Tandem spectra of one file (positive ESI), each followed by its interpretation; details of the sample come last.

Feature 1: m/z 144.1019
144.102 -> I=100 C7H14NO2+ precursor | 128.070 -> I=10 C6H10NO2+ (CH4 lost) | 84.081 -> I=10 C5H10N+ (C2H4O2 lost) | 98.096 -> I=7 C6H12N+ (CH2O2 lost) | 100.112 -> I=4 C6H14N+ (CO2 lost) | 102.055 -> I=3 C4H8NO2+ (C3H6 lost) | 86.060 -> I=3 C4H8NO+ (C3H6O lost) | 129.077 -> I=3 |
85.087 -> I=2 | 101.046 -> I=2 | 87.044 -> I=2 C4H7O2+ (C3H7N lost) | 114.055 -> I=2 C5H8NO2+ (C2H6 lost) | 97.076 -> I=1 | 83.037 -> I=1 | 110.049 -> I=1 | 81.044 -> I=1 |
111.053 -> I=1 | 126.091 -> I=1 C7H12NO+ (H2O lost) | 109.039 -> I=1 | 82.064 -> I=1 | 84.044 -> I=1 C4H6NO+ (C3H8O lost)
Interpretation: Ion formula C7H14NO2+; adduct and structure open. Confidence 1.00. Elutes at 0.6 min.

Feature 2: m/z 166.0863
107.073 -> I=100 C7H9N+• | 166.085 -> I=55 C9H12NO2+ precursor | 149.046 -> I=24 | 92.049 -> I=13 C6H6N+ (C3H6O2 lost) | 124.050 -> I=11 | 106.064 -> I=8 C7H8N+ (C2H4O2 lost) | 120.081 -> I=7 C8H10N+ (CH2O2 lost) | 150.051 -> I=4 |
108.076 -> I=4 | 95.049 -> I=4 | 153.040 -> I=3 | 135.030 -> I=2 | 148.073 -> I=2
Interpretation: Likely formula C9H11NO2 ([M+H]+, ion C9H12NO2+). Class: Pyridines and derivatives. Confidence 0.92. Elutes at 0.8 min.

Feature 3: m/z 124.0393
80.049 -> I=100 C5H6N+ (CO2 lost) | 124.039 -> I=71 C6H6NO2+ precursor | 78.034 -> I=67 C5H4N+ (CH2O2 lost) | 96.043 -> I=22 | 79.041 -> I=13 C5H5N+• | 111.031 -> I=8 | 122.023 -> I=5
Interpretation: C6H5NO2, seen as [M+H]+. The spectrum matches nicotinic acid, O=C(O)c1cccnc1 (MSI level 2). Could also be Isonicotinic acid (O=C(O)c1ccncc1). Compound class: Pyridines and derivatives. Elutes at 0.8 min.

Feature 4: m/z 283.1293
120.081 -> I=100 C8H10N+ | 136.076 -> I=46 C8H10NO+ | 165.054 -> I=24 C9H9O3+ | 153.040 -> I=21 | 182.083 -> I=12 C12H10N2+• | 147.044 -> I=11 C9H7O2+ | 129.101 -> I=9 C6H13N2O+ | 103.053 -> I=9 |
121.086 -> I=9 | 110.068 -> I=8 | 110.035 -> I=8 | 123.042 -> I=8 | 197.092 -> I=7 C9H13N2O3+ (C4H6O2 lost) | 152.990 -> I=7 | 119.052 -> I=6 | 158.974 -> I=5 |
112.086 -> I=5 | 241.085 -> I=5 | 84.045 -> I=5 C4H6NO+
Interpretation: Likely formula C13H18N2O5 ([M+H]+, ion C13H19N2O5+). Class: Carboxylic acids and derivatives. Confidence 0.94. Elutes at 1.3 min.
Ranked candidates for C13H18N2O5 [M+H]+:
Thr-Tyr, CC(O)C(N)C(=O)NC(Cc1ccc(O)cc1)C(=O)O (11%)
other (89%)

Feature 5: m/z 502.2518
260.124 -> I=100 C10H18N3O5+ | 215.139 -> I=37 C10H19N2O3+ | 185.092 -> I=27 C8H13N2O3+ | 157.097 -> I=24 C7H13N2O2+ | 261.128 -> I=20 | 163.070 -> I=12 | 86.097 -> I=10 C5H12N+ | 197.129 -> I=9 C10H17N2O2+ |
102.053 -> I=5 | 247.111 -> I=4 C18H15O+ | 201.088 -> I=4 | 243.132 -> I=4 | 201.124 -> I=4 | 84.044 -> I=4 | 170.119 -> I=4 | 242.114 -> I=3 |
186.094 -> I=3 | 145.060 -> I=3 | 157.133 -> I=3 | 216.141 -> I=3 | 156.075 -> I=3 | 129.101 -> I=3
Interpretation: Ion formula C21H36N5O9+; adduct and structure open. Class: Polypeptides. Confidence 0.99. Elutes at 3.1 min.

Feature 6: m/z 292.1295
188.071 -> I=100 C11H10NO2+ | 146.060 -> I=61 C9H8NO+ | 136.075 -> I=30 C8H10NO+ | 110.071 -> I=21 C5H8N3+ | 120.080 -> I=19 C8H10N+ | 159.091 -> I=19 C10H11N2+ | 91.052 -> I=15 | 86.097 -> I=14 C5H12N+ |
170.059 -> I=13 C11H8NO+ | 144.081 -> I=12 C10H10N+ | 189.074 -> I=12 | 119.049 -> I=11 C8H7O+ | 132.081 -> I=10 C9H10N+ | 118.065 -> I=10 C8H8N+ | 129.102 -> I=10 C6H13N2O+ | 84.042 -> I=8 |
158.083 -> I=7 | 116.069 -> I=7 | 147.062 -> I=6 | 147.113 -> I=6 | 156.077 -> I=6 C6H10N3O2+ | 205.096 -> I=5 C11H13N2O2+ (C3H5NO2 lost)
Interpretation: Ion formula C14H18N3O4+; adduct and structure open. Class: Carboxylic acids and derivatives. Confidence 0.99. Elutes at 3.3 min.
Ranked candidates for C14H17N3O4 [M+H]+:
NC(CO)C(=O)NC(Cc1c[nH]c2ccccc12)C(=O)O (30%)
Trp-Ser, NC(Cc1c[nH]c2ccccc12)C(=O)NC(CO)C(=O)O (3%)
other (67%)

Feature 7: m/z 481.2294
182.081 -> I=100 C9H12NO3+ | 136.076 -> I=79 C8H10NO+ | 86.097 -> I=53 C5H12N+ | 297.107 -> I=52 C13H17N2O6+ | 157.134 -> I=48 C8H17N2O+ | 251.102 -> I=30 C12H15N2O4+ | 165.054 -> I=27 C9H9O3+ | 185.128 -> I=26 C9H17N2O2+ |
187.071 -> I=23 C7H11N2O4+ | 262.070 -> I=19 C11H10N4O4+• | 159.077 -> I=17 C6H11N2O3+ | 300.153 -> I=17 | 120.080 -> I=15 C8H10N+ | 279.096 -> I=14 C13H15N2O5+ | 237.088 -> I=13 | 129.102 -> I=13 C6H13N2O+ |
141.066 -> I=12 C6H9N2O2+ | 183.084 -> I=11 | 201.123 -> I=10 C9H17N2O3+ | 173.128 -> I=10 C8H17N2O2+ | 188.073 -> I=10 | 171.114 -> I=9
Interpretation: Likely formula C22H32N4O8 ([M+H]+, ion C22H33N4O8+). Class: Polypeptides. Confidence 0.99. Elutes at 3.3 min.
Ranked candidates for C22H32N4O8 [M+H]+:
CC(C)CC(N)C(=O)NC(C)C(=O)NC(CC(=O)O)C(=O)NC(Cc1ccc(O)cc1)C(=O)O (in silico) (8%)
CCC(C)C(N)C(=O)NC(C)C(=O)NC(CC(=O)O)C(=O)NC(Cc1ccc(O)cc1)C(=O)O (in silico) (3%)
other (89%)

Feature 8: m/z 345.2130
201.123 -> I=100 C9H17N2O3+ | 86.096 -> I=81 C5H12N+ | 141.103 -> I=35 C7H13N2O+ | 156.102 -> I=33 C8H14NO2+ | 187.107 -> I=29 C8H15N2O3+ | 183.112 -> I=27 C9H15N2O2+ | 152.069 -> I=22 C6H8N4O+• | 186.122 -> I=20 |
127.088 -> I=18 | 110.071 -> I=18 C5H8N3+ | 202.125 -> I=15 | 84.081 -> I=14 C5H10N+ | 129.103 -> I=13 | 142.086 -> I=11 C7H12NO2+ | 136.079 -> I=11 | 138.089 -> I=10 C6H10N4+• |
156.076 -> I=10 C6H10N3O2+ | 169.098 -> I=10 | 198.082 -> I=10 | 229.119 -> I=10 C10H17N2O4+ | 200.137 -> I=10 | 120.080 -> I=10 C8H10N+
Interpretation: Likely formula C15H28N4O5 ([M+H]+, ion C15H29N4O5+). Confidence 0.95. Elutes at 3.5 min.
Ranked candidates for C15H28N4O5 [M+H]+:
Asn-Leu-Val, CC(C)CC(NC(=O)C(N)CC(N)=O)C(=O)NC(C(=O)O)C(C)C (7%)
Asn-Val-Leu, CC(C)CC(NC(=O)C(NC(=O)C(N)CC(N)=O)C(C)C)C(=O)O (5%)
Leu-Asn-Val, CC(C)CC(N)C(=O)NC(CC(N)=O)C(=O)NC(C(=O)O)C(C)C (4%)
other (84%)

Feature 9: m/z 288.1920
129.102 -> I=100 C6H13N2O+ | 86.096 -> I=77 C5H12N+ | 143.118 -> I=40 C7H15N2O+ | 110.071 -> I=16 C5H8N3+ | 84.081 -> I=13 C5H10N+ | 87.099 -> I=11 | 157.098 -> I=10 C7H13N2O2+ | 132.103 -> I=10 C6H14NO2+ |
120.081 -> I=7 C8H10N+ | 136.075 -> I=6 C8H10NO+ | 118.087 -> I=6 C5H12NO2+ | 175.107 -> I=5 C7H15N2O3+ | 84.044 -> I=5 C4H6NO+ | 144.121 -> I=5 | 130.103 -> I=4 | 121.083 -> I=4 |
166.061 -> I=4 | 130.087 -> I=4 C6H12NO2+ | 234.123 -> I=4 | 116.070 -> I=4 | 103.054 -> I=4 | 171.112 -> I=4
Interpretation: Likely formula C13H25N3O4 ([M+H]+, ion C13H26N3O4+). Confidence 0.96. Elutes at 3.5 min.
Ranked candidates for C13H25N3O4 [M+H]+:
Gly-Val-Leu, CC(C)CC(NC(=O)C(NC(=O)CN)C(C)C)C(=O)O (10%)
Gly-Leu-Val, CC(C)CC(NC(=O)CN)C(=O)NC(C(=O)O)C(C)C (8%)
Leu-Gly-Val, CC(C)CC(N)C(=O)NCC(=O)NC(C(=O)O)C(C)C (7%)
Gly-Ile-Val, CCC(C)C(NC(=O)CN)C(=O)NC(C(=O)O)C(C)C (6%)
Gly-Val-Ile, CCC(C)C(NC(=O)C(NC(=O)CN)C(C)C)C(=O)O (5%)
other (64%)

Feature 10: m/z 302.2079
86.096 -> I=100 C5H12N+ | 157.134 -> I=45 C8H17N2O+ | 143.117 -> I=44 C7H15N2O+ | 132.101 -> I=23 C6H14NO2+ | 110.070 -> I=23 C5H8N3+ | 129.103 -> I=13 C6H13N2O+ | 120.079 -> I=13 | 118.085 -> I=11 |
171.113 -> I=8 C8H15N2O2+ | 203.141 -> I=7 | 201.124 -> I=7 C9H17N2O3+ | 156.078 -> I=6 | 231.172 -> I=6 | 189.123 -> I=5 C8H17N2O3+ | 158.137 -> I=5 | 187.142 -> I=5 |
121.084 -> I=5 | 84.081 -> I=4 C5H10N+ | 183.115 -> I=4 | 221.103 -> I=4 | 139.048 -> I=4 | 185.128 -> I=4
Interpretation: Likely formula C14H27N3O4 ([M+H]+, ion C14H28N3O4+). Confidence 0.95. Elutes at 3.5 min.

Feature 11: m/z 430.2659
86.097 -> I=100 C5H12N+ | 197.129 -> I=64 C10H17N2O2+ | 196.145 -> I=42 C10H18N3O+ | 157.133 -> I=40 C8H17N2O+ | 120.081 -> I=39 C8H10N+ | 143.118 -> I=39 C7H15N2O+ | 173.128 -> I=35 C8H17N2O2+ | 215.141 -> I=34 C13H17N3+• |
214.155 -> I=29 C10H20N3O2+ | 201.123 -> I=26 C9H17N2O3+ | 200.140 -> I=25 | 243.133 -> I=24 C9H17N5O3+• | 183.112 -> I=23 C9H15N2O2+ | 221.129 -> I=22 C12H17N2O2+ | 136.076 -> I=21 C8H10NO+ | 185.165 -> I=21 C10H21N2O+ |
110.071 -> I=20 C5H8N3+ | 129.102 -> I=20 C6H13N2O+ | 229.119 -> I=19 | 159.093 -> I=19 | 171.113 -> I=18 C8H15N2O2+ | 187.144 -> I=17 C9H19N2O2+
Interpretation: Likely formula C19H35N5O6 ([M+H]+, ion C19H36N5O6+). Confidence 0.94. Elutes at 3.7 min.
Ranked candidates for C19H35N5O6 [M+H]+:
CC(C)CC(NC(=O)C(N)CCC(N)=O)C(=O)NC(CC(C)C)C(=O)NCC(=O)O (15%)
other (85%)

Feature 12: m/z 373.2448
196.144 -> I=100 C10H18N3O+ | 197.129 -> I=84 C10H17N2O2+ | 129.065 -> I=75 C5H9N2O2+ | 86.096 -> I=69 C5H12N+ | 214.155 -> I=38 C10H20N3O2+ | 143.118 -> I=24 C7H15N2O+ | 157.133 -> I=22 C8H17N2O+ | 169.133 -> I=20 C9H17N2O+ |
84.044 -> I=19 C4H6NO+ | 132.102 -> I=17 C6H14NO2+ | 110.070 -> I=16 | 215.140 -> I=15 | 152.108 -> I=12 | 203.139 -> I=12 C9H19N2O3+ | 129.102 -> I=10 C6H13N2O+ | 243.089 -> I=10 |
83.060 -> I=9 C4H7N2+ | 120.081 -> I=9 C8H10N+ | 171.114 -> I=9 | 242.151 -> I=9 | 198.133 -> I=8 | 224.138 -> I=8
Interpretation: Likely formula C17H32N4O5 ([M+H]+, ion C17H33N4O5+). Confidence 0.98. Elutes at 3.7 min.

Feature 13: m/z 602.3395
185.165 -> I=100 C10H21N2O+ | 213.159 -> I=92 C11H21N2O2+ | 243.133 -> I=66 C11H19N2O4+ | 86.097 -> I=54 C5H12N+ | 259.094 -> I=34 | 132.102 -> I=33 C6H14NO2+ | 342.203 -> I=31 C16H28N3O5+ | 372.178 -> I=30 C18H28O8+• |
215.138 -> I=22 C10H19N2O3+ | 231.098 -> I=21 C9H15N2O5+ | 471.243 -> I=18 C21H35N4O8+ | 241.083 -> I=18 | 129.102 -> I=16 C6H13N2O+ | 120.081 -> I=15 C8H10N+ | 186.169 -> I=14 | 390.188 -> I=14 C16H28N3O8+ |
197.128 -> I=14 C10H17N2O2+ | 171.112 -> I=14 C8H15N2O2+ | 228.134 -> I=12 C10H18N3O3+ | 185.130 -> I=12 | 102.055 -> I=12 C4H8NO2+ | 201.124 -> I=12
Interpretation: Likely formula C27H47N5O10 ([M+H]+, ion C27H48N5O10+). Confidence 0.99. Elutes at 3.9 min.

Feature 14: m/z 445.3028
173.128 -> I=100 C8H17N2O2+ | 86.096 -> I=89 C5H12N+ | 201.123 -> I=35 C9H17N2O3+ | 120.081 -> I=24 C8H10N+ | 185.164 -> I=20 C10H21N2O+ | 245.188 -> I=15 | 213.160 -> I=12 C11H21N2O2+ | 136.075 -> I=11 C8H10NO+ |
157.134 -> I=11 | 174.132 -> I=9 | 231.172 -> I=8 | 183.112 -> I=8 C9H15N2O2+ | 87.100 -> I=8 | 132.102 -> I=7 C6H14NO2+ | 263.141 -> I=6 | 187.146 -> I=6 |
159.091 -> I=6 C10H11N2+ | 169.099 -> I=5 | 129.102 -> I=5 C6H13N2O+ | 116.070 -> I=4 | 185.129 -> I=4 C9H17N2O2+ | 296.196 -> I=4 C15H26N3O3+
Interpretation: Likely formula C21H40N4O6 ([M+H]+, ion C21H41N4O6+). Confidence 0.93. Elutes at 4.2 min.

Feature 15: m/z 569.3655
268.166 -> I=100 C13H22N3O3+ | 155.081 -> I=80 C7H11N2O2+ | 381.251 -> I=35 C21H35NO5+• | 353.255 -> I=21 C18H33N4O3+ | 86.096 -> I=19 C5H12N+ | 240.171 -> I=19 C12H22N3O2+ | 569.366 -> I=18 C27H49N6O7+ precursor | 269.168 -> I=16 |
199.181 -> I=12 | 494.335 -> I=11 | 227.176 -> I=10 C12H23N2O2+ | 185.164 -> I=10 C10H21N2O+ | 466.338 -> I=10 C24H44N5O4+ | 213.159 -> I=9 C11H21N2O2+ | 120.080 -> I=8 C8H10N+ | 229.117 -> I=8 C10H17N2O4+ |
382.253 -> I=7 | 156.085 -> I=7 | 215.140 -> I=7 C10H19N2O3+ | 354.256 -> I=6 | 229.154 -> I=6 C11H21N2O3+ | 127.086 -> I=6 C6H11N2O+
Interpretation: Likely formula C27H48N6O7 ([M+H]+, ion C27H49N6O7+). Confidence 0.96. Elutes at 4.2 min.

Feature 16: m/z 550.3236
254.149 -> I=100 C12H20N3O3+ | 272.161 -> I=80 C12H22N3O4+ | 187.144 -> I=78 C9H19N2O2+ | 171.114 -> I=69 | 86.097 -> I=66 C5H12N+ | 339.240 -> I=60 C19H33NO4+• | 120.081 -> I=60 C8H10N+ | 169.133 -> I=36 C9H17N2O+ |
226.156 -> I=35 | 188.070 -> I=34 C11H10NO2+ | 279.170 -> I=28 C15H23N2O3+ | 159.090 -> I=28 | 197.128 -> I=26 C10H17N2O2+ | 255.149 -> I=25 C16H19N2O+ | 228.136 -> I=22 | 173.130 -> I=22 |
185.165 -> I=20 C10H21N2O+ | 357.247 -> I=19 | 213.160 -> I=19 C11H21N2O2+ | 201.125 -> I=18 C12H15N3+• | 233.164 -> I=18 C14H21N2O+ | 130.064 -> I=18
Interpretation: Likely formula C27H43N5O7 ([M+H]+, ion C27H44N5O7+). Confidence 0.94. Elutes at 4.2 min.

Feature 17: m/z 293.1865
120.081 -> I=100 C8H10N+ | 145.101 -> I=21 C11H13+ | 86.097 -> I=14 | 121.085 -> I=14 | 157.100 -> I=13 C12H13+ | 131.086 -> I=12 | 103.054 -> I=11 C8H7+ | 159.116 -> I=9 C12H15+ |
146.118 -> I=8 C7H16NO2+ | 105.070 -> I=8 C8H9+ | 119.086 -> I=7 C9H11+ | 93.069 -> I=6 C7H9+ | 123.118 -> I=5 C9H15+ | 275.128 -> I=5 | 143.085 -> I=5 C11H11+ | 81.068 -> I=4
Interpretation: Likely formula C16H24N2O3 ([M+H]+, ion C16H25N2O3+). Class: Carboxylic acids and derivatives. Confidence 0.93. Elutes at 4.3 min.
Ranked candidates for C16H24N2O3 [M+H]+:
COC(=O)C(CC(C)C)NC(=O)C(N)Cc1ccccc1 (12%)
CCC(C)C(NC(=O)C(N)Cc1ccccc1)C(=O)OC (in silico) (4%)
other (84%)

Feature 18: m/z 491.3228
120.081 -> I=100 C8H10N+ | 86.097 -> I=59 C5H12N+ | 185.165 -> I=52 C10H21N2O+ | 217.137 -> I=37 | 279.171 -> I=30 C15H23N2O3+ | 213.160 -> I=23 C11H21N2O2+ | 199.180 -> I=21 C11H23N2O+ | 233.163 -> I=14 |
110.070 -> I=11 | 188.070 -> I=10 C11H10NO2+ | 172.116 -> I=10 | 261.160 -> I=10 C15H21N2O2+ | 324.164 -> I=10 | 143.118 -> I=9 C7H15N2O+ | 219.148 -> I=9 C13H19N2O+ | 245.184 -> I=8 |
214.157 -> I=8 | 121.085 -> I=7 | 245.133 -> I=7 C19H17+ | 169.132 -> I=7 | 136.076 -> I=6 C8H10NO+ | 186.168 -> I=6
Interpretation: Likely formula C26H42N4O5 ([M+H]+, ion C26H43N4O5+). Class: Polypeptides. Confidence 0.93. Elutes at 4.4 min.

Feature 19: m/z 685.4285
358.214 -> I=100 | 245.128 -> I=87 C14H17N2O2+ | 471.296 -> I=63 C26H39N4O4+ | 215.139 -> I=53 C10H19N2O3+ | 443.304 -> I=51 | 211.145 -> I=45 | 359.215 -> I=33 | 217.133 -> I=32 C13H17N2O+ |
86.097 -> I=29 C5H12N+ | 472.304 -> I=27 C28H42NO5+ | 183.149 -> I=23 C10H19N2O+ | 685.420 -> I=23 C36H57N6O7+ precursor | 324.228 -> I=23 C17H30N3O3+ | 465.225 -> I=17 | 120.080 -> I=16 C8H10N+ | 444.307 -> I=16 |
328.221 -> I=15 C14H28N6O3+• | 343.163 -> I=15 C17H21N5O3+• | 246.133 -> I=13 | 340.200 -> I=12 | 143.119 -> I=10 | 335.180 -> I=10
Interpretation: Likely formula C36H56N6O7 ([M+H]+, ion C36H57N6O7+). Class: Polypeptides. Confidence 0.98. Elutes at 4.6 min.

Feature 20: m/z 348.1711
130.065 -> I=100 C9H8N+ | 156.080 -> I=25 C11H10N+ | 131.069 -> I=11 | 174.091 -> I=11 C11H12NO+ | 129.071 -> I=8 | 132.081 -> I=4 | 157.082 -> I=3 | 144.079 -> I=3 |
175.092 -> I=3 | 191.119 -> I=3 | 119.084 -> I=2 | 118.065 -> I=2
Interpretation: Likely formula C21H21N3O2 ([M+H]+, ion C21H22N3O2+). Class: Indoles and derivatives. Confidence 0.93. Elutes at 5.0 min.
Ranked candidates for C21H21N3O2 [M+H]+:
O=C(Cc1c[nH]c2ccccc12)NC(CO)Cc1c[nH]c2ccccc12 (in silico) (14%)
other (86%)

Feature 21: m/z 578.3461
184.073 -> I=100 C5H15NO4P+ | 560.335 -> I=33 C28H51NO8P+ (H2O lost) | 104.107 -> I=28 C5H14NO+ | 561.340 -> I=14 | 578.348 -> I=8 C28H53NO9P+ precursor | 185.077 -> I=5 | 303.233 -> I=5 | 562.351 -> I=4 |
86.096 -> I=3 C5H12N+ | 258.111 -> I=2
Interpretation: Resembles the [M+H]+ spectrum of LPC 18:2 (m/z 520.3398); the precursor differs by +C2H2O2. Ion C28H53NO9P+, neutral C28H52NO9P. Elutes at 5.0 min.

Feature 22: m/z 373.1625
373.161 -> I=100 C19H26NaO6+ precursor | 189.128 -> I=33 C13H17O+ | 161.132 -> I=27 C12H17+ | 133.102 -> I=27 C10H13+ | 313.143 -> I=26 C19H21O4+ (H5NaO2 lost) | 147.118 -> I=24 | 161.096 -> I=22 C11H13O+ | 171.117 -> I=20 C13H15+ |
175.110 -> I=20 | 143.085 -> I=19 C11H11+ | 105.070 -> I=19 C8H9+ | 145.102 -> I=18 C11H13+ | 159.115 -> I=18 | 135.115 -> I=16 | 121.101 -> I=16 C9H13+ | 119.086 -> I=16 C9H11+ |
157.100 -> I=16 | 287.201 -> I=15 | 357.278 -> I=15 | 241.195 -> I=14 | 185.133 -> I=14 C14H17+ | 175.148 -> I=13 C13H19+
Interpretation: Likely formula C19H26O6 ([M+Na]+, ion C19H26NaO6+). Confidence 0.94. Elutes at 5.3 min.
Ranked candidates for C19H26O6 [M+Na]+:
C=C1C2OC3C=C(C)CCC3(COC(C)=O)C1(C)C(OC(C)=O)C2O (6%)
calonectrin, CC(=O)OCC12CCC(C)=CC1OC1C(OC(C)=O)CC2(C)C12CO2 (4%)
other (90%)

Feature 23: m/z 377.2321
175.112 -> I=100 C12H15O+ | 161.096 -> I=39 C11H13O+ | 145.101 -> I=35 C11H13+ | 105.069 -> I=32 C8H9+ | 131.086 -> I=29 C10H11+ | 133.100 -> I=26 C10H13+ | 147.117 -> I=26 C11H15+ | 157.102 -> I=24 C12H13+ |
119.085 -> I=24 C9H11+ | 143.085 -> I=21 C11H11+ | 201.127 -> I=18 C14H17O+ | 317.211 -> I=17 C20H29O3+ (C2H4O2 lost) | 133.064 -> I=16 C9H9O+ | 147.081 -> I=16 C10H11O+ | 119.049 -> I=16 C8H7O+ | 159.117 -> I=14 C12H15+ |
173.096 -> I=14 C12H13O+ | 171.117 -> I=14 C13H15+ | 107.085 -> I=13 C8H11+ | 97.101 -> I=12 C7H13+ | 173.133 -> I=11 C13H17+ | 299.200 -> I=11 C20H27O2+ (C2H6O3 lost)
Interpretation: Likely formula C22H32O5 ([M+H]+, ion C22H33O5+). Confidence 0.83. Elutes at 5.4 min.

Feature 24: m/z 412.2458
271.227 -> I=100 C16H31O3+ | 272.231 -> I=20 | 240.231 -> I=11 | 95.086 -> I=6 C7H11+ | 155.012 -> I=5 | 351.198 -> I=5 | 121.099 -> I=4 | 109.101 -> I=4 |
133.099 -> I=3 | 197.194 -> I=3 | 173.020 -> I=3
Interpretation: Fragments are those of a lysophosphatidylethanolamine. Mass fits LPE 13:0, C18H38NO7P, as [M+H]+. Elutes at 5.5 min.

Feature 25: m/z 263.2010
107.085 -> I=100 C8H11+ | 121.101 -> I=94 C9H13+ | 133.101 -> I=75 C10H13+ | 93.070 -> I=74 C7H9+ | 147.117 -> I=51 C11H15+ | 119.085 -> I=47 C9H11+ | 105.070 -> I=42 C8H9+ | 149.133 -> I=42 C11H17+ |
135.116 -> I=35 C10H15+ | 95.086 -> I=34 C7H11+ | 81.069 -> I=32 C6H9+ | 91.054 -> I=30 C7H7+ | 161.133 -> I=30 C12H17+ | 109.101 -> I=29 C8H13+ | 175.112 -> I=23 C12H15O+ (C5H12O lost) | 157.100 -> I=20 |
203.181 -> I=19 | 123.117 -> I=17 C9H15+ | 79.054 -> I=14 C6H7+ | 161.095 -> I=13 | 85.066 -> I=12 | 135.079 -> I=12
Interpretation: Ion formula C17H27O2+; adduct and structure open. Confidence 1.00. Elutes at 5.7 min.

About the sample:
Species: Kyphosus
Mass spectrometer: maXis
Material: gut digesta
Extract: 50% MeOH/H2O
Method: polar C18, ESI positive, DDA, maXis HD
Gut section: hindgut 3
Data set: Fishgut Samples from Kona June 2019
Accession: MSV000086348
